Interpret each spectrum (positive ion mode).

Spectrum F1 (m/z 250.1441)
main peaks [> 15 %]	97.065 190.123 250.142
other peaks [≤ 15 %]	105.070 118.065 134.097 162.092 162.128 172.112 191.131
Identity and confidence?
No confident match or formula. Elutes at 424 s.

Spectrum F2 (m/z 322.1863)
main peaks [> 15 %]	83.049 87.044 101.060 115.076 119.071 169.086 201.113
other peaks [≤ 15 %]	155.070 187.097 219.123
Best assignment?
Ion C14H28NO7+, likely [M+NH4]+ of C14H24O7; structure open. Confidence 0.97. Elutes at 425 s.
Fragment ions: 219.123: C10H19O5+ | 201.113: C10H17O4+ | 187.097: C9H15O4+ | 169.086: C9H13O3+ | 155.070: C8H11O3+ | 119.071: C5H11O3+ | 115.076: C6H11O2+ | 101.060: C5H9O2+ | 87.044: C4H7O2+ | 83.049: C5H7O+

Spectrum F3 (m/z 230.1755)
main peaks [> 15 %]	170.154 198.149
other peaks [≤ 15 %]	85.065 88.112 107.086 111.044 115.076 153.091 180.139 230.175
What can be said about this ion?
Ion C12H24NO3+, likely [M+H]+ of C12H23NO3; structure open. Class: Fatty Acyls. Confidence 1.00. Elutes at 426 s.
Fragment ions: 230.175: C12H24NO3+ precursor | 198.149: C11H20NO2+ loss of CH4O | 170.154: C10H20NO+ loss of C2H4O2 | 111.044: C6H7O2+ | 88.112: C5H14N+

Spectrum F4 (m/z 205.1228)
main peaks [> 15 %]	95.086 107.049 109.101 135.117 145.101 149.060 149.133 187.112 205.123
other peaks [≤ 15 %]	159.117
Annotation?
The ion is C13H17O2+. Confidence 1.00. Elutes at 429 s.
Fragment ions: 205.123: C13H17O2+ precursor | 187.112: C13H15O+ loss of H2O | 159.117: C12H15+ loss of CH2O2 | 149.133: C11H17+ loss of C2O2 | 149.060: C9H9O2+ loss of C4H8 | 145.101: C11H13+ loss of C2H4O2 | 135.117: C10H15+ loss of C3H2O2 | 109.101: C8H13+ loss of C5H4O2 | 107.049: C7H7O+ loss of C6H10O | 95.086: C7H11+

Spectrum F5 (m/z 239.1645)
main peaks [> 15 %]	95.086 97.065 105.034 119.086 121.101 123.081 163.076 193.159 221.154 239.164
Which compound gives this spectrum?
The ion is C14H23O3+. Confidence 1.00. Elutes at 430 s.
Fragment ions: 239.164: C14H23O3+ precursor | 221.154: C14H21O2+ loss of H2O | 193.159: C13H21O+ loss of CH2O2 | 123.081: C8H11O+ | 121.101: C9H13+ | 119.086: C9H11+ | 105.034: C7H5O+ | 97.065: C6H9O+ | 95.086: C7H11+

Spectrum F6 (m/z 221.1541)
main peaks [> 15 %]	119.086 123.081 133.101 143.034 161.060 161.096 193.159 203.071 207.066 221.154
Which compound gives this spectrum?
The ion is C14H21O2+. Confidence 1.00. Elutes at 430 s.
Fragment ions: 221.154: C14H21O2+ precursor | 193.159: C13H21O+ loss of CO | 161.096: C11H13O+ loss of C3H8O | 133.101: C10H13+ loss of C4H8O2 | 123.081: C8H11O+ loss of C6H10O | 119.086: C9H11+

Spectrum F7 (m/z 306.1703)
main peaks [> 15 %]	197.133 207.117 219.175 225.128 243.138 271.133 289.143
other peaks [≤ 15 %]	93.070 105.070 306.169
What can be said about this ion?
Ion C17H24NO4+, likely [M+NH4]+ of C17H20O4; structure open. Confidence 0.99. Elutes at 438 s.
Fragment ions: 306.169: C17H24NO4+ precursor | 289.143: C17H21O4+ loss of NH3 | 271.133: C17H19O3+ loss of H2O + NH3 | 243.138: C16H19O2+ loss of CH5NO2 | 225.128: C16H17O+ loss of CH7NO3 | 219.175: C15H23O+ loss of C2HNO3 | 207.117: C16H15+ loss of CH9NO4 | 197.133: C15H17+ | 105.070: C8H9+ | 93.070: C7H9+

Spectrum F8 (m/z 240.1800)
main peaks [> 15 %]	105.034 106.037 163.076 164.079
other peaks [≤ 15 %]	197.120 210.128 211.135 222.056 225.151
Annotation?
No confident match or formula. Elutes at 441 s.

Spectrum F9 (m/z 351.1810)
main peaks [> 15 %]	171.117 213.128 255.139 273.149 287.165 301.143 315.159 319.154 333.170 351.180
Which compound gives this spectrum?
The ion is C19H27O6+. Confidence 1.00. Elutes at 442 s.
Fragment ions: 351.180: C19H27O6+ precursor | 333.170: C19H25O5+ loss of H2O | 319.154: C18H23O5+ loss of CH4O | 315.159: C19H23O4+ loss of 2 H2O | 301.143: C18H21O4+ loss of CH6O2 | 287.165: C18H23O3+ loss of CH2O2 + H2O | 273.149: C17H21O3+ loss of C2H6O3 | 255.139: C17H19O2+ loss of C2H8O4 | 213.128: C15H17O+ | 171.117: C13H15+

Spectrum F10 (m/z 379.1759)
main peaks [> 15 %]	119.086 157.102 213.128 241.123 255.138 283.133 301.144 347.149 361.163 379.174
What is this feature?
Ion C20H27O7+, likely [M+H]+ of C20H26O7; structure open. Confidence 0.91. Elutes at 443 s.
Fragment ions: 379.174: C20H27O7+ precursor | 347.149: C19H23O6+ loss of CH4O | 301.144: C18H21O4+ loss of C2H6O3 | 283.133: C18H19O3+ loss of C2H8O4 | 255.138: C17H19O2+ | 241.123: C16H17O2+ | 213.128: C15H17O+ | 157.102: C12H13+ | 119.086: C9H11+

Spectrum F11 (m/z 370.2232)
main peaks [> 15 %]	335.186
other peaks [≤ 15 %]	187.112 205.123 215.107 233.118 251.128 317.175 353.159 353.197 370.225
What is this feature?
Ion C19H32NO6+, likely [M+NH4]+ of C19H28O6; structure open. Confidence 0.98. Elutes at 444 s.
Fragment ions: 370.225: C19H32NO6+ precursor | 353.197: C19H29O6+ loss of NH3 | 335.186: C19H27O5+ loss of H2O + NH3 | 317.175: C19H25O4+ loss of 2 H2O + NH3 | 251.128: C14H19O4+ | 205.123: C13H17O2+ | 187.112: C13H15O+

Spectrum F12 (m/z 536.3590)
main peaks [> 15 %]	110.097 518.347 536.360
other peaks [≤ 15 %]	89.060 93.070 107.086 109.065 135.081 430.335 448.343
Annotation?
The ion is C30H50NO7+. Confidence 0.99. Elutes at 444 s.
Fragment ions: 536.360: C30H50NO7+ precursor | 518.347: C30H48NO6+ loss of H2O | 448.343: C27H46NO4+ loss of C3H4O3 | 135.081: C9H11O+ | 110.097: C7H12N+ | 109.065: C7H9O+ | 107.086: C8H11+ | 93.070: C7H9+

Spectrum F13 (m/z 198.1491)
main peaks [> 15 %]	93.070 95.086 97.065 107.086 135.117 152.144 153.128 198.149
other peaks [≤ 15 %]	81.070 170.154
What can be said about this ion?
The ion is C11H20NO2+. Confidence 1.00. Elutes at 446 s.
Fragment ions: 198.149: C11H20NO2+ precursor | 170.154: C10H20NO+ loss of CO | 153.128: C10H17O+ loss of CH3NO | 152.144: C10H18N+ loss of CH2O2 | 135.117: C10H15+ loss of CH5NO2 | 107.086: C8H11+ loss of C3H9NO2 | 97.065: C6H9O+ | 95.086: C7H11+ | 93.070: C7H9+ | 81.070: C6H9+

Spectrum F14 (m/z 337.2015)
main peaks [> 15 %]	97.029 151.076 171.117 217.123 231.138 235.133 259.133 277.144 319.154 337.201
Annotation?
The ion is C19H29O5+. Confidence 0.99. Elutes at 449 s.
Fragment ions: 337.201: C19H29O5+ precursor | 277.144: C16H21O4+ loss of C3H8O | 259.133: C16H19O3+ loss of C3H10O2 | 235.133: C14H19O3+ | 231.138: C15H19O2+ | 217.123: C14H17O2+ | 171.117: C13H15+ | 151.076: C9H11O2+ | 97.029: C5H5O2+

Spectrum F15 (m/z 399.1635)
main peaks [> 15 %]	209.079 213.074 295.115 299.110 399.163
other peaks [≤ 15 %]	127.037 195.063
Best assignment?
Ion C17H28NaO9+, likely [M+Na]+ of C17H28O9; structure open. Class: Carboxylic acids and derivatives. Confidence 0.99. Elutes at 449 s.
Ranked candidates for C17H28O9 [M+Na]+: COC(=O)CC(C)OC(=O)CC(C)OC(=O)CC(C)OC(=O)CC(C)O (in silico) 0.20 | something else 0.80
Fragment ions: 399.163: C17H28NaO9+ precursor | 299.110: C12H20NaO7+ | 295.115: C13H20NaO6+ | 213.074: C8H14NaO5+ | 209.079: C9H14NaO4+ | 195.063: C8H12NaO4+ | 127.037: C4H8NaO3+

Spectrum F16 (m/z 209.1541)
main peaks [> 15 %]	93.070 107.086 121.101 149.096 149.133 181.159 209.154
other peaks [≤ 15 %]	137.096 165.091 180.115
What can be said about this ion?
The ion is C13H21O2+. Confidence 1.00. Elutes at 450 s.
Fragment ions: 209.154: C13H21O2+ precursor | 181.159: C12H21O+ loss of CO | 180.115: C11H16O2+• | 165.091: C10H13O2+ loss of C3H8 | 149.133: C11H17+ loss of C2H4O2 | 149.096: C10H13O+ loss of C3H8O | 137.096: C9H13O+ loss of C4H8O | 121.101: C9H13+ loss of C4H8O2 | 107.086: C8H11+ | 93.070: C7H9+

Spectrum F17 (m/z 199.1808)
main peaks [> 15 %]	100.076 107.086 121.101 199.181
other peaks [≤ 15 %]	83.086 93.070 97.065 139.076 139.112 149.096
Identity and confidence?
Ion C11H23N2O+, likely [M+H]+ of C11H22N2O; structure open. Confidence 0.94. Elutes at 450 s.
Fragment ions: 199.181: C11H23N2O+ precursor | 139.112: C9H15O+ loss of C2H8N2 | 121.101: C9H13+ loss of C2H10N2O | 107.086: C8H11+ loss of C3H12N2O | 100.076: C5H10NO+ loss of C6H13N | 97.065: C6H9O+ | 93.070: C7H9+ | 83.086: C6H11+

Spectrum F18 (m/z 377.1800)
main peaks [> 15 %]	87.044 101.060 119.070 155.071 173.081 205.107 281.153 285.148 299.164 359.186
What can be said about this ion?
Ion C17H29O9+, likely [M+H]+ of C17H28O9; structure open. Class: Carboxylic acids and derivatives. Confidence 0.95. Elutes at 451 s.
Fragment ions: 205.107: C9H17O5+ | 173.081: C8H13O4+ | 155.071: C8H11O3+ | 119.070: C5H11O3+ | 101.060: C5H9O2+ | 87.044: C4H7O2+

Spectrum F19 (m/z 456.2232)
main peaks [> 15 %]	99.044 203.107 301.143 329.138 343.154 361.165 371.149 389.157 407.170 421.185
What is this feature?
Ion C22H34NO9+, likely [M+NH4]+ of C22H30O9; structure open. Confidence 0.96. Elutes at 452 s.
Fragment ions: 421.185: C22H29O8+ loss of H2O + NH3 | 407.170: C21H27O8+ loss of CH7NO | 371.149: C21H23O6+ loss of CH11NO3 | 361.165: C20H25O6+ loss of C2H9NO3 | 343.154: C20H23O5+ | 329.138: C19H21O5+ | 203.107: C13H15O2+ | 99.044: C5H7O2+

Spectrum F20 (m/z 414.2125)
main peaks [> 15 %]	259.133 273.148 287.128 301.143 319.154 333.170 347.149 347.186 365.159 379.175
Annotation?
Ion C20H32NO8+, likely [M+NH4]+ of C20H28O8; structure open. Confidence 0.97. Elutes at 454 s.
Fragment ions: 379.175: C20H27O7+ loss of H2O + NH3 | 365.159: C19H25O7+ loss of CH7NO | 347.149: C19H23O6+ loss of CH9NO2 | 333.170: C19H25O5+ loss of CH7NO3 | 319.154: C18H23O5+ loss of C2H9NO3 | 301.143: C18H21O4+ | 287.128: C17H19O4+ | 273.148: C17H21O3+

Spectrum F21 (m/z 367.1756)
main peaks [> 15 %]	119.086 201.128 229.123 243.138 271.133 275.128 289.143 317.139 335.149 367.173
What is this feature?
No annotation. Elutes at 455 s.

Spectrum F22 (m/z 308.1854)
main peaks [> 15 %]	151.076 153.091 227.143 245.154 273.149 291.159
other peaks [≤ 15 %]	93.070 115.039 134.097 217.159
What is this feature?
Ion C17H26NO4+, likely [M+NH4]+ of C17H22O4; structure open. Confidence 0.98. Elutes at 455 s.
Fragment ions: 291.159: C17H23O4+ loss of NH3 | 273.149: C17H21O3+ loss of H2O + NH3 | 245.154: C16H21O2+ loss of CH5NO2 | 227.143: C16H19O+ loss of CH7NO3 | 217.159: C15H21O+ loss of C2H5NO3 | 153.091: C9H13O2+ | 151.076: C9H11O2+ | 115.039: C5H7O3+ | 93.070: C7H9+

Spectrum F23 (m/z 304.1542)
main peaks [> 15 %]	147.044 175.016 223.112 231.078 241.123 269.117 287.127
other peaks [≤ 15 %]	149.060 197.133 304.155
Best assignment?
Ion C17H22NO4+, likely [M+NH4]+ of C17H18O4; structure open. Confidence 0.94. Elutes at 456 s.
Fragment ions: 304.155: C17H22NO4+ precursor | 287.127: C17H19O4+ loss of NH3 | 269.117: C17H17O3+ loss of H2O + NH3 | 241.123: C16H17O2+ loss of CH5NO2 | 223.112: C16H15O+ loss of CH7NO3 | 197.133: C15H17+ | 149.060: C9H9O2+ | 147.044: C9H7O2+

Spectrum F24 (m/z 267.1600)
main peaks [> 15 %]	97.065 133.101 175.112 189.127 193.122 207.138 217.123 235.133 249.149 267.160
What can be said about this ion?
The ion is C15H23O4+. Confidence 1.00. Elutes at 459 s.
Fragment ions: 267.160: C15H23O4+ precursor | 249.149: C15H21O3+ loss of H2O | 235.133: C14H19O3+ loss of CH4O | 217.123: C14H17O2+ loss of CH6O2 | 207.138: C13H19O2+ loss of C2H4O2 | 193.122: C12H17O2+ loss of C3H6O2 | 189.127: C13H17O+ loss of C2H6O3 | 175.112: C12H15O+ loss of C3H8O3 | 133.101: C10H13+ | 97.065: C6H9O+

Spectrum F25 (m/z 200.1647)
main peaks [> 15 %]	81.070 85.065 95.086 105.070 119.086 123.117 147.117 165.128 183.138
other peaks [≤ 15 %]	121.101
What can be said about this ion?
The ion is C11H22NO2+. Confidence 0.96. Elutes at 460 s.
Fragment ions: 183.138: C11H19O2+ loss of NH3 | 165.128: C11H17O+ loss of H2O + NH3 | 147.117: C11H15+ loss of 2 H2O + NH3 | 123.117: C9H15+ loss of C2H7NO2 | 121.101: C9H13+ loss of C2H9NO2 | 119.086: C9H11+ loss of C2H11NO2 | 105.070: C8H9+ loss of C3H13NO2 | 95.086: C7H11+ | 85.065: C5H9O+ | 81.070: C6H9+

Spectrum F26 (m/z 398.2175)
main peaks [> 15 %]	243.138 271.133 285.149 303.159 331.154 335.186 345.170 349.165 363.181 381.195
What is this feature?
Ion C20H32NO7+, likely [M+NH4]+ of C20H28O7; structure open. Confidence 0.96. Elutes at 461 s.
Fragment ions: 363.181: C20H27O6+ loss of H2O + NH3 | 349.165: C19H25O6+ loss of CH7NO | 345.170: C20H25O5+ loss of 2 H2O + NH3 | 335.186: C19H27O5+ loss of CH5NO2 | 331.154: C19H23O5+ loss of CH9NO2 | 303.159: C18H23O4+ loss of C2H9NO3 | 285.149: C18H21O3+ | 271.133: C17H19O3+

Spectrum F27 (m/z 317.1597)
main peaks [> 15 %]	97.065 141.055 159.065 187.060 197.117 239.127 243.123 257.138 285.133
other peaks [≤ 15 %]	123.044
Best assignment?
Ion C15H25O7+, likely [M+H]+ of C15H24O7; structure open. Confidence 0.90. Elutes at 463 s.
Fragment ions: 285.133: C14H21O6+ loss of CH4O | 257.138: C13H21O5+ loss of C2H4O2 | 243.123: C12H19O5+ loss of C3H6O2 | 239.127: C13H19O4+ loss of C2H6O3 | 197.117: C11H17O3+ | 187.060: C8H11O5+ | 159.065: C7H11O4+ | 141.055: C7H9O3+ | 123.044: C7H7O2+ | 97.065: C6H9O+

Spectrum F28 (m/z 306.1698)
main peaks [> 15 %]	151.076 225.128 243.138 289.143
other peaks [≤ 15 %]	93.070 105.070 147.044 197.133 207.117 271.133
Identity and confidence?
Ion C17H24NO4+, likely [M+NH4]+ of C17H20O4; structure open. Confidence 0.99. Elutes at 463 s.
Fragment ions: 289.143: C17H21O4+ loss of NH3 | 271.133: C17H19O3+ loss of H2O + NH3 | 243.138: C16H19O2+ loss of CH5NO2 | 225.128: C16H17O+ loss of CH7NO3 | 207.117: C16H15+ loss of CH9NO4 | 197.133: C15H17+ | 151.076: C9H11O2+ | 147.044: C9H7O2+ | 105.070: C8H9+ | 93.070: C7H9+

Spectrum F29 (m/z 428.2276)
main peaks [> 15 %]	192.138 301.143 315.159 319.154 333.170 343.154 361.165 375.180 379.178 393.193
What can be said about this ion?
The ion is C21H34NO8+. Confidence 0.99. Elutes at 466 s.
Fragment ions: 393.193: C21H29O7+ loss of H2O + NH3 | 375.180: C21H27O6+ loss of 2 H2O + NH3 | 361.165: C20H25O6+ loss of CH9NO2 | 343.154: C20H23O5+ loss of CH11NO3 | 333.170: C19H25O5+ loss of C2H9NO3 | 319.154: C18H23O5+ | 315.159: C19H23O4+ | 301.143: C18H21O4+ | 192.138: C12H18NO+

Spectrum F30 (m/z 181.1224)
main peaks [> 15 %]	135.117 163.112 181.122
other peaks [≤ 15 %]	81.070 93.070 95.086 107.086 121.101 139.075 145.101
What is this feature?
Putatively Dihydroactinidiolide (C11H16O2, [M+H]+): CC1(C)CCCC2(C)OC(=O)C=C12. Class: Benzofurans. Elutes at 470 s.
Fragment ions: 181.122: C11H17O2+ precursor | 163.112: C11H15O+ loss of H2O | 145.101: C11H13+ loss of 2 H2O | 139.075: C8H11O2+ loss of C3H6 | 135.117: C10H15+ loss of CH2O2 | 121.101: C9H13+ loss of C2H4O2 | 107.086: C8H11+ loss of C3H6O2 | 95.086: C7H11+ loss of C4H6O2 | 93.070: C7H9+ loss of C4H8O2 | 81.070: C6H9+

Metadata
Source given for the study: environmental samples
Acquired on: Q Exactive
Preparation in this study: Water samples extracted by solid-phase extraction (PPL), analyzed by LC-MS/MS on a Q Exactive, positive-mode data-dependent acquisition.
Setting: coral reef, Moorea
Extract: solid-phase extraction (PPL)
Material: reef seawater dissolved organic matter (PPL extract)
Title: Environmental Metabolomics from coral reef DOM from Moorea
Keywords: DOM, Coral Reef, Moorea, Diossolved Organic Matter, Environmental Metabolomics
